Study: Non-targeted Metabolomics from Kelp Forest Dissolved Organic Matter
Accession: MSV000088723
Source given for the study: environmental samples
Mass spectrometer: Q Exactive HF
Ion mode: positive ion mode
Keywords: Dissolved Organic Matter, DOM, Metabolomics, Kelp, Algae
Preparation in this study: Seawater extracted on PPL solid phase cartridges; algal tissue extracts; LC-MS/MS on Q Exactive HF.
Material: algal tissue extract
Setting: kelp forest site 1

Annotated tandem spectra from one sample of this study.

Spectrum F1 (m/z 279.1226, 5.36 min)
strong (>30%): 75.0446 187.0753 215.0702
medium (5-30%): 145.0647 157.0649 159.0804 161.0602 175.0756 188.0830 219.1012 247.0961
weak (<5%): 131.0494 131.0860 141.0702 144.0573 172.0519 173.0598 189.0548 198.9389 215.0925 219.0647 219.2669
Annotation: Composition C15H19O5+; not identified further.
Peak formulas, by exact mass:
- m/z 75.0446 C3H7O2+
- m/z 131.0494 C9H7O+
- m/z 145.0647 C10H9O+
- m/z 157.0649 C11H9O+
- m/z 159.0804 C11H11O+
- m/z 161.0602 C10H9O2+
- m/z 175.0756 C11H11O2+
- m/z 187.0753 C12H11O2+
- m/z 188.0830 C12H12O2+•
- m/z 189.0548 C11H9O3+
- m/z 215.0702 C13H11O3+

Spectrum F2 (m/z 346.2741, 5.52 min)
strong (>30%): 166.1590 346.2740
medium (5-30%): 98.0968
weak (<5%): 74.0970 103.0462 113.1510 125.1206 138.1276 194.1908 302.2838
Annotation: Composition C22H36NO2+; not identified further.
Peak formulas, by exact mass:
- m/z 74.0970 C4H12N+
- m/z 98.0968 C6H12N+
- m/z 138.1276 C9H16N+
- m/z 166.1590 C11H20N+
- m/z 194.1908 C13H24N+
- m/z 346.2740 C22H36NO2+ (precursor)

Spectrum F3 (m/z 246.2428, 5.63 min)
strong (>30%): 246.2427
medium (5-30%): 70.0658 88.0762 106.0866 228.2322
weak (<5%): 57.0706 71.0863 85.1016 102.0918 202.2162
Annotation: Composition C14H32NO2+; not identified further.
Peak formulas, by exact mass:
- m/z 57.0706 C4H9+
- m/z 71.0863 C5H11+
- m/z 85.1016 C6H13+
- m/z 202.2162 C12H28NO+
- m/z 228.2322 C14H30NO+
- m/z 246.2427 C14H32NO2+ (precursor)

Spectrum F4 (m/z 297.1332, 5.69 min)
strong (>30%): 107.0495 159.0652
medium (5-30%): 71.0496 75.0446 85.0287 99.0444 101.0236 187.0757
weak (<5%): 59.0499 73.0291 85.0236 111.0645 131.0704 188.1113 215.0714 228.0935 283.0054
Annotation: C15H21O6+; most likely C15H20O6 as [M+H]+. No structure assigned.
Ranked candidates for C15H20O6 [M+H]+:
- COC1OC2C(CO)OC(c3ccccc3)OC2C1OC 0.13
- COC1OC2COC(c3ccccc3)OC2C(OC)C1O 0.12
- COC1OC2COC(c3ccccc3)OC2C(O)C1OC 0.06
- COC1OC2COC(c3ccccc3)OC2C(C)(O)C1O 0.05
- COC1OC2COC(c3ccccc3)OC2CC1(O)OC 0.05
- not listed 0.59
Peak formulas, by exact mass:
- m/z 59.0499 C3H7O+
- m/z 71.0496 C4H7O+
- m/z 75.0446 C3H7O2+
- m/z 85.0287 C4H5O2+
- m/z 99.0444 C5H7O2+
- m/z 101.0236 C4H5O3+
- m/z 107.0495 C7H7O+
- m/z 159.0652 C7H11O4+
- m/z 187.0757 C12H11O2+

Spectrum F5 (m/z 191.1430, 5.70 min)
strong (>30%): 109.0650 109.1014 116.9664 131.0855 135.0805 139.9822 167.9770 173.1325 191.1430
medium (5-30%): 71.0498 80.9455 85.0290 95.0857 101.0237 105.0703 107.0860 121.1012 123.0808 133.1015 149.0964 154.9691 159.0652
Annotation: Composition C13H19O+; not identified further.
Peak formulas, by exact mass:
- m/z 71.0498 C4H7O+
- m/z 95.0857 C7H11+
- m/z 105.0703 C8H9+
- m/z 107.0860 C8H11+
- m/z 109.0650 C7H9O+
- m/z 109.1014 C8H13+
- m/z 121.1012 C9H13+
- m/z 123.0808 C8H11O+
- m/z 131.0855 C10H11+
- m/z 133.1015 C10H13+
- m/z 135.0805 C9H11O+
- m/z 149.0964 C10H13O+
- m/z 173.1325 C13H17+
- m/z 191.1430 C13H19O+ (precursor)

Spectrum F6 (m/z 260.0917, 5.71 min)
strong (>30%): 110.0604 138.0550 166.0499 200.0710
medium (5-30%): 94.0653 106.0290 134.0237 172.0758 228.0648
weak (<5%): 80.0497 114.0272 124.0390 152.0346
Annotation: C14H14NO4+; most likely C14H13NO4 as [M+H]+. No structure assigned.
Ranked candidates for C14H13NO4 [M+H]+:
- 3-O-methyl 1-O-phenyl 2H-pyridine-1,3-dicarboxylate, COC(=O)C1=CC=CN(C(=O)Oc2ccccc2)C1 0.13
- not listed 0.87
Peak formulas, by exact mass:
- m/z 94.0653 C6H8N+
- m/z 106.0290 C6H4NO+
- m/z 110.0604 C6H8NO+
- m/z 134.0237 C7H4NO2+
- m/z 138.0550 C7H8NO2+
- m/z 166.0499 C8H8NO3+
- m/z 172.0758 C11H10NO+
- m/z 200.0710 C12H10NO2+

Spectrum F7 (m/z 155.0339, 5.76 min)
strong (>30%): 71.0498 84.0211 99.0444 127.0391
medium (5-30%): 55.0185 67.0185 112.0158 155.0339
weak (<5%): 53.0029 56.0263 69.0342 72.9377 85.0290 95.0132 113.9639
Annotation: Composition C7H7O4+; not identified further.
Peak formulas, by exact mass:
- m/z 55.0185 C3H3O+
- m/z 67.0185 C4H3O+
- m/z 71.0498 C4H7O+
- m/z 99.0444 C5H7O2+
- m/z 127.0391 C6H7O3+
- m/z 155.0339 C7H7O4+ (precursor)

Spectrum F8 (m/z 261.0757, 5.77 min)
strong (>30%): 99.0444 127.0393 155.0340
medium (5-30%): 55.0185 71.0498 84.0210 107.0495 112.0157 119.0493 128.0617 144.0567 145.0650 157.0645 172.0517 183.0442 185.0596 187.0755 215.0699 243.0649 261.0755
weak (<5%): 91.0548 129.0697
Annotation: Composition C14H13O5+; not identified further.
Peak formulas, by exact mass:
- m/z 55.0185 C3H3O+
- m/z 71.0498 C4H7O+
- m/z 99.0444 C5H7O2+
- m/z 107.0495 C7H7O+
- m/z 119.0493 C8H7O+
- m/z 127.0393 C6H7O3+
- m/z 129.0697 C10H9+
- m/z 145.0650 C10H9O+
- m/z 155.0340 C7H7O4+
- m/z 157.0645 C11H9O+
- m/z 183.0442 C12H7O2+
- m/z 185.0596 C12H9O2+
- m/z 187.0755 C12H11O2+
- m/z 215.0699 C13H11O3+
- m/z 261.0755 C14H13O5+ (precursor)
